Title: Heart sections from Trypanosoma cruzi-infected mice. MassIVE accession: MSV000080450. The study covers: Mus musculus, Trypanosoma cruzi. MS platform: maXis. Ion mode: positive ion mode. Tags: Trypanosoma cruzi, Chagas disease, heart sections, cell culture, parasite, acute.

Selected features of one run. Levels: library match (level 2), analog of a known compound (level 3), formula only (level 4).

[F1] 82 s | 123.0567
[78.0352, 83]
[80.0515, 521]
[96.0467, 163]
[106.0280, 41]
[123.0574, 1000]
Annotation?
[M+H]+ of C6H6N2O: Nicotinamide, NC(=O)c1cccnc1. Class: Pyridines and derivatives. Confidence 0.90.
Ranked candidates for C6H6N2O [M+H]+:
90% Nicotinamide, NC(=O)c1cccnc1
10% other
Annotated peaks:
78.0352 = C5H4N+ loss of CH3NO
80.0515 = C5H6N+ loss of HNCO
96.0467 = C5H6NO+ loss of HCN
123.0574 = precursor

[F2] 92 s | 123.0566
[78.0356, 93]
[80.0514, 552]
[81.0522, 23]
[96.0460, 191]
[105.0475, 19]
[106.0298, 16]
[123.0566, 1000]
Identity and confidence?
[M+H]+ of C6H6N2O: Nicotinamide, NC(=O)c1cccnc1. Confidence 0.91.
Ranked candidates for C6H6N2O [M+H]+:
91% Nicotinamide, NC(=O)c1cccnc1
9% other
Annotated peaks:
78.0356 = C5H4N+ loss of CH3NO
80.0514 = C5H6N+ loss of HNCO
96.0460 = C5H6NO+ loss of HCN
123.0566 = precursor

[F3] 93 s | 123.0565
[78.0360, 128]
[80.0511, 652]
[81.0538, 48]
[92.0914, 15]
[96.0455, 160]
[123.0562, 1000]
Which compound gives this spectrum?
[M+H]+ of C6H6N2O: Nicotinamide, NC(=O)c1cccnc1. Class: Pyridines and derivatives. Confidence 0.90.
Ranked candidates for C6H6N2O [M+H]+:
90% Nicotinamide, NC(=O)c1cccnc1
10% other
Annotated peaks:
78.0360 = C5H4N+ loss of CH3NO
80.0511 = C5H6N+ loss of HNCO
96.0455 = C5H6NO+ loss of HCN
123.0562 = precursor

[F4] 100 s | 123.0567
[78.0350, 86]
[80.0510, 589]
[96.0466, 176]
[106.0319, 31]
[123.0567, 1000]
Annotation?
[M+H]+ of C6H6N2O: Nicotinamide, NC(=O)c1cccnc1. Confidence 0.90.
Ranked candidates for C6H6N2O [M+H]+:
90% Nicotinamide, NC(=O)c1cccnc1
10% other
Annotated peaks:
78.0350 = C5H4N+ loss of CH3NO
80.0510 = C5H6N+ loss of HNCO
96.0466 = C5H6NO+ loss of HCN
123.0567 = precursor

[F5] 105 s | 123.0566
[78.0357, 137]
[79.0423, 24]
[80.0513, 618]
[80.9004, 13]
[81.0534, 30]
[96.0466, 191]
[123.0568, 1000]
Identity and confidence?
[M+H]+ of C6H6N2O: Nicotinamide, NC(=O)c1cccnc1. Confidence 0.91.
Ranked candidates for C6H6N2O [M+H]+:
91% Nicotinamide, NC(=O)c1cccnc1
9% other
Annotated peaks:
78.0357 = C5H4N+ loss of CH3NO
80.0513 = C5H6N+ loss of HNCO
96.0466 = C5H6NO+ loss of HCN
123.0568 = precursor

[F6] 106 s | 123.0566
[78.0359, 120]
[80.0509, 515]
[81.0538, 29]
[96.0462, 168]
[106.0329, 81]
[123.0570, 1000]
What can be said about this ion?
[M+H]+ of C6H6N2O: Nicotinamide, NC(=O)c1cccnc1. Confidence 0.91.
Ranked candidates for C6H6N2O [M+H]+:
91% Nicotinamide, NC(=O)c1cccnc1
9% other
Annotated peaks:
78.0359 = C5H4N+ loss of CH3NO
80.0509 = C5H6N+ loss of HNCO
96.0462 = C5H6NO+ loss of HCN
123.0570 = precursor

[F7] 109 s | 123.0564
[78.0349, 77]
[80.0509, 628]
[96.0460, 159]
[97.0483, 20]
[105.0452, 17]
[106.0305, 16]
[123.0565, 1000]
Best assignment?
[M+H]+ of C6H6N2O: Nicotinamide, NC(=O)c1cccnc1. Confidence 0.90.
Ranked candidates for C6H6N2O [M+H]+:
90% Nicotinamide, NC(=O)c1cccnc1
10% other
Annotated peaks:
78.0349 = C5H4N+ loss of CH3NO
80.0509 = C5H6N+ loss of HNCO
96.0460 = C5H6NO+ loss of HCN
123.0565 = precursor

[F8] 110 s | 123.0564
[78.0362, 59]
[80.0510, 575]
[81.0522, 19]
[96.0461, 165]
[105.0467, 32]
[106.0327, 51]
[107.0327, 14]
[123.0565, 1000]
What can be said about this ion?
[M+H]+ of C6H6N2O: Nicotinamide, NC(=O)c1cccnc1. Class: Pyridines and derivatives. Confidence 0.91.
Ranked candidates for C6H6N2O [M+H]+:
91% Nicotinamide, NC(=O)c1cccnc1
9% other
Annotated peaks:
78.0362 = C5H4N+ loss of CH3NO
80.0510 = C5H6N+ loss of HNCO
96.0461 = C5H6NO+ loss of HCN
105.0467 = C6H5N2+ loss of H2O
123.0565 = precursor

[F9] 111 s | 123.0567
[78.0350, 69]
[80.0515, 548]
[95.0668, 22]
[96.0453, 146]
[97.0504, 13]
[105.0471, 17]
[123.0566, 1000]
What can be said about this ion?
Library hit: Nicotinamide; C6H6N2O; [M+H]+; N=C(O)c1cccnc1. The isomer Isonicotinamide (NC(=O)c1ccncc1) fits about as well.
Annotated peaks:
78.0350 = C5H4N+ loss of CH3NO
80.0515 = C5H6N+ loss of HNCO
96.0453 = C5H6NO+ loss of HCN
123.0566 = precursor

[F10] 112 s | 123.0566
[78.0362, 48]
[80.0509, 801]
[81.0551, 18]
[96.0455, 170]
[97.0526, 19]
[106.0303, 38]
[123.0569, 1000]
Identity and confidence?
[M+H]+ of C6H6N2O: Nicotinamide, NC(=O)c1cccnc1. Class: Pyridines and derivatives. Confidence 0.90.
Ranked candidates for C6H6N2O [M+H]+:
90% Nicotinamide, NC(=O)c1cccnc1
10% other
Annotated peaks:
78.0362 = C5H4N+ loss of CH3NO
80.0509 = C5H6N+ loss of HNCO
96.0455 = C5H6NO+ loss of HCN
106.0303 = C6H4NO+ loss of NH3
123.0569 = precursor

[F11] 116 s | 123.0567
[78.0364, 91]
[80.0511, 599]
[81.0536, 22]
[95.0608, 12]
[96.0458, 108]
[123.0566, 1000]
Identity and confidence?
[M+H]+ of C6H6N2O: Nicotinamide, NC(=O)c1cccnc1. Confidence 0.90.
Ranked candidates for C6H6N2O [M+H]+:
90% Nicotinamide, NC(=O)c1cccnc1
10% other
Annotated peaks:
80.0511 = C5H6N+ loss of HNCO
96.0458 = C5H6NO+ loss of HCN
123.0566 = precursor

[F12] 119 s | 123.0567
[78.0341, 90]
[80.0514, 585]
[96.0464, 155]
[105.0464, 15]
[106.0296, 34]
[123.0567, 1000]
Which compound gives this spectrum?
[M+H]+ of C6H6N2O: Nicotinamide, NC(=O)c1cccnc1. Confidence 0.90.
Ranked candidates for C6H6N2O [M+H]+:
90% Nicotinamide, NC(=O)c1cccnc1
10% other
Annotated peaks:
78.0341 = C5H4N+ loss of CH3NO
80.0514 = C5H6N+ loss of HNCO
96.0464 = C5H6NO+ loss of HCN
106.0296 = C6H4NO+ loss of NH3
123.0567 = precursor

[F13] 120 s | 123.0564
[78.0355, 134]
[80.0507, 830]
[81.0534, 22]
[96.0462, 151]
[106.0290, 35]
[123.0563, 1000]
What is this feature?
[M+H]+ of C6H6N2O: Nicotinamide, NC(=O)c1cccnc1. Confidence 0.90.
Ranked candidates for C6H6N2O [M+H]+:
90% Nicotinamide, NC(=O)c1cccnc1
10% other
Annotated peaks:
78.0355 = C5H4N+ loss of CH3NO
80.0507 = C5H6N+ loss of HNCO
96.0462 = C5H6NO+ loss of HCN
106.0290 = C6H4NO+ loss of NH3
123.0563 = precursor

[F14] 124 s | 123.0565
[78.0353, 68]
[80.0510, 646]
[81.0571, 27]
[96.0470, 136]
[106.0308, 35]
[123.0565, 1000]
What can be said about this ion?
The ion is C6H7N2O+. Class: Pyridines and derivatives. Confidence 1.00.
Annotated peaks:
78.0353 = C5H4N+ loss of CH3NO
80.0510 = C5H6N+ loss of HNCO
96.0470 = C5H6NO+ loss of HCN
106.0308 = C6H4NO+ loss of NH3
123.0565 = precursor

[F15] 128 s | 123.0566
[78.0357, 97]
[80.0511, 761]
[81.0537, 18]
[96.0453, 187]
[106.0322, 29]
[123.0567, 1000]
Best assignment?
[M+H]+ of C6H6N2O: Nicotinamide, NC(=O)c1cccnc1. Class: Pyridines and derivatives. Confidence 0.90.
Ranked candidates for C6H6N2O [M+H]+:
90% Nicotinamide, NC(=O)c1cccnc1
10% other
Annotated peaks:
78.0357 = C5H4N+ loss of CH3NO
80.0511 = C5H6N+ loss of HNCO
96.0453 = C5H6NO+ loss of HCN
123.0567 = precursor

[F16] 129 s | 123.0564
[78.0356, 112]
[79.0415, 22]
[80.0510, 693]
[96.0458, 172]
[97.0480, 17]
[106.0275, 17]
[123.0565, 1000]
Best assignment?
[M+H]+ of C6H6N2O: Nicotinamide, NC(=O)c1cccnc1. Confidence 0.90.
Ranked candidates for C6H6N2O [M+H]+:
90% Nicotinamide, NC(=O)c1cccnc1
10% other
Annotated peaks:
78.0356 = C5H4N+ loss of CH3NO
80.0510 = C5H6N+ loss of HNCO
96.0458 = C5H6NO+ loss of HCN
123.0565 = precursor

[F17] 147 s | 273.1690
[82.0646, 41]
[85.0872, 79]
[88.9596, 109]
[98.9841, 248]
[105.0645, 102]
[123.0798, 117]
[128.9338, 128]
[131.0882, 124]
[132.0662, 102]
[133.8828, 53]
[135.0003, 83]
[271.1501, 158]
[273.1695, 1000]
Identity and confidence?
Not annotated.

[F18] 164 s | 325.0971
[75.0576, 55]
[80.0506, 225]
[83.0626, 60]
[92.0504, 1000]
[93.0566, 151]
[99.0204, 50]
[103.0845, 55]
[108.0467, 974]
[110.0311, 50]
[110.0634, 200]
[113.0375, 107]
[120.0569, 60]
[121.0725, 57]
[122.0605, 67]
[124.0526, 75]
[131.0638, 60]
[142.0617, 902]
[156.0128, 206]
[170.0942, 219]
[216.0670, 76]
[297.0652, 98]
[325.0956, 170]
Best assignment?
Likely formula C13H16N4O4S ([M+H]+, ion C13H17N4O4S+). Class: Benzene and substituted derivatives. Confidence 0.96.
Ranked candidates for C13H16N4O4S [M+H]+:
15% CCOc1cc(NS(=O)(=O)c2ccc(N)cc2)nc(OC)n1 (in silico)
5% CCOc1nc(NS(=O)(=O)c2ccc(N)cc2)cc(OC)n1 (in silico)
80% other
Annotated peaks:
75.0576 = C2H7N2O+
80.0506 = C5H6N+
83.0626 = C4H7N2+
92.0504 = C6H6N+
99.0204 = C3H3N2O2+
108.0467 = C6H6NO+
120.0569 = C6H6N3+
122.0605 = C7H8NO+
124.0526 = C5H6N3O+
131.0638 = C5H11N2S+ loss of C8H6N2O4
142.0617 = C5H8N3O2+ loss of C8H9NO2S
156.0128 = C6H6NO2S+ loss of C7H11N3O2
170.0942 = C7H12N3O2+ loss of C6H5NO2S
216.0670 = C12H10NO3+ loss of CH7N3OS

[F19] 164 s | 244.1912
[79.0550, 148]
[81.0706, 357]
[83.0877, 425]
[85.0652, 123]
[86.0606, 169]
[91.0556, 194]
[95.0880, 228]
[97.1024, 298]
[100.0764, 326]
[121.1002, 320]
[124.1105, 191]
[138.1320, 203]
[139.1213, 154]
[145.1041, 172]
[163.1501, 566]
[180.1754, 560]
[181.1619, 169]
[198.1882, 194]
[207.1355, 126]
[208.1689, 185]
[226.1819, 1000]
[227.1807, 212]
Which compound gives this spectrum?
Likely formula C13H25NO3 ([M+H]+, ion C13H26NO3+). Class: Fatty Acyls. Confidence 0.93.
Ranked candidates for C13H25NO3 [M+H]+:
21% 13-amino-13-oxotridecanoic acid, NC(=O)CCCCCCCCCCCC(=O)O (in silico)
79% other
Annotated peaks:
79.0550 = C6H7+ loss of C7H19NO3
81.0706 = C6H9+ loss of C7H17NO3
83.0877 = C6H11+ loss of C7H15NO3
85.0652 = C5H9O+ loss of C8H17NO2
86.0606 = C4H8NO+ loss of C9H18O2
91.0556 = C7H7+ loss of C6H19NO3
95.0880 = C7H11+ loss of C6H15NO3
97.1024 = C7H13+ loss of C6H13NO3
100.0764 = C5H10NO+ loss of C8H16O2
145.1041 = C11H13+ loss of C2H13NO3
163.1501 = C12H19+ loss of CH7NO3
180.1754 = C12H22N+ loss of CH2O2 + H2O
181.1619 = C12H21O+ loss of CH5NO2
198.1882 = C12H24NO+ loss of CH2O2
226.1819 = C13H24NO2+ loss of H2O

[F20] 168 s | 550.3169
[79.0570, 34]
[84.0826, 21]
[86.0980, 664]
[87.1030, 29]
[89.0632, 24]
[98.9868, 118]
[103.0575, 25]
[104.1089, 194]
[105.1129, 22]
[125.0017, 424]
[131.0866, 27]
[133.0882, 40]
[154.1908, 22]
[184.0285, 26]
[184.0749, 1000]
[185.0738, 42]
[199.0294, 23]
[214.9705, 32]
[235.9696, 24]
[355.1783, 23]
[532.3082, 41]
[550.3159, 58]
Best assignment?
The ion is C26H49NO9P+. Confidence 0.93.
Annotated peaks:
86.0980 = C5H12N+
98.9868 = H4O4P+
104.1089 = C5H14NO+
125.0017 = C2H6O4P+
133.0882 = C6H13O3+
184.0749 = C5H15NO4P+
532.3082 = C26H47NO8P+ loss of H2O
550.3159 = precursor

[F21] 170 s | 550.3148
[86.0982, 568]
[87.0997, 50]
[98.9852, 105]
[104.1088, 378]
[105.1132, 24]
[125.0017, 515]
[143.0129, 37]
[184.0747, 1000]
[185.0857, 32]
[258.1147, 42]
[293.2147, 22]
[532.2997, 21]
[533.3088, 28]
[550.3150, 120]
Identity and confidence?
The ion is C26H49NO9P+. Confidence 0.93.
Annotated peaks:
86.0982 = C5H12N+
98.9852 = H4O4P+
104.1088 = C5H14NO+
125.0017 = C2H6O4P+
184.0747 = C5H15NO4P+
550.3150 = precursor

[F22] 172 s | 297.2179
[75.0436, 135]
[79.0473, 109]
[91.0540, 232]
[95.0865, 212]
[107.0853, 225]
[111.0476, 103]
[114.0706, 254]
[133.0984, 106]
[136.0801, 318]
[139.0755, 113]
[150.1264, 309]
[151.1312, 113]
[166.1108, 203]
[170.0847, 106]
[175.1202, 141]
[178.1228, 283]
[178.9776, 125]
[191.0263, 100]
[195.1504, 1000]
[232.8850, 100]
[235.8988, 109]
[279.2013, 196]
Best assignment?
Not annotated.

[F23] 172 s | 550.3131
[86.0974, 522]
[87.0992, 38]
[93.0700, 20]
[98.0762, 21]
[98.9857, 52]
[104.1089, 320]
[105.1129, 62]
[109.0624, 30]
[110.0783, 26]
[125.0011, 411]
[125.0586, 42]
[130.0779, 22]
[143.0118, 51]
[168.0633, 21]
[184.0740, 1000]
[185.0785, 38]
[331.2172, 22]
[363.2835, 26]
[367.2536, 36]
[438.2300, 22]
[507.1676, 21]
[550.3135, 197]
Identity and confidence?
The ion is C26H49NO9P+. Confidence 0.93.
Annotated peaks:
86.0974 = C5H12N+
98.9857 = H4O4P+
104.1089 = C5H14NO+
125.0011 = C2H6O4P+
143.0118 = C2H8O5P+
184.0740 = C5H15NO4P+
550.3135 = precursor

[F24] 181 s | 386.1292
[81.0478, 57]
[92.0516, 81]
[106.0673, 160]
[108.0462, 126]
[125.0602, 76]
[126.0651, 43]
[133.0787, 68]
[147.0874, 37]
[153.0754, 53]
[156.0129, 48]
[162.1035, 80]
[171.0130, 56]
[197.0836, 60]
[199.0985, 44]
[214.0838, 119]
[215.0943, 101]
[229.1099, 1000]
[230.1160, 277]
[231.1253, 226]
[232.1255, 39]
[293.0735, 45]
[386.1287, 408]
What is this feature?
Likely formula C18H19N5O3S ([M+H]+, ion C18H20N5O3S+). Confidence 0.97.
Ranked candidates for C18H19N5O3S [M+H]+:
10% COc1cc(NS(=O)(=O)c2ccc(N)cc2)nc(N(C)c2ccccc2)n1 (in silico)
90% other
Annotated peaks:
92.0516 = C6H6N+
106.0673 = C7H8N+
108.0462 = C6H6NO+
125.0602 = C7H9O2+
133.0787 = C8H9N2+
153.0754 = C9H13S+
156.0129 = C6H6NO2S+
162.1035 = C9H12N3+
171.0130 = C7H7O3S+
197.0836 = C11H9N4+ loss of C7H11NO3S
199.0985 = C11H11N4+ loss of C7H9NO3S
215.0943 = C11H11N4O+ loss of C7H9NO2S
229.1099 = C12H13N4O+ loss of C6H7NO2S
231.1253 = C12H15N4O+ loss of C6H5NO2S
293.0735 = C12H13N4O3S+ loss of C6H7N
386.1287 = precursor

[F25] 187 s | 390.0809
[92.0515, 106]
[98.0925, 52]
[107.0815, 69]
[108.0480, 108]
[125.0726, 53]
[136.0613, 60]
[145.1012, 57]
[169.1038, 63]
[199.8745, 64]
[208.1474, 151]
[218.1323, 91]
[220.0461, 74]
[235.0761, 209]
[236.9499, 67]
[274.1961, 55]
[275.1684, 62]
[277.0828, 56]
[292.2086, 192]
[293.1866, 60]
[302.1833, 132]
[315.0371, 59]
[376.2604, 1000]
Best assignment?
Unknown.
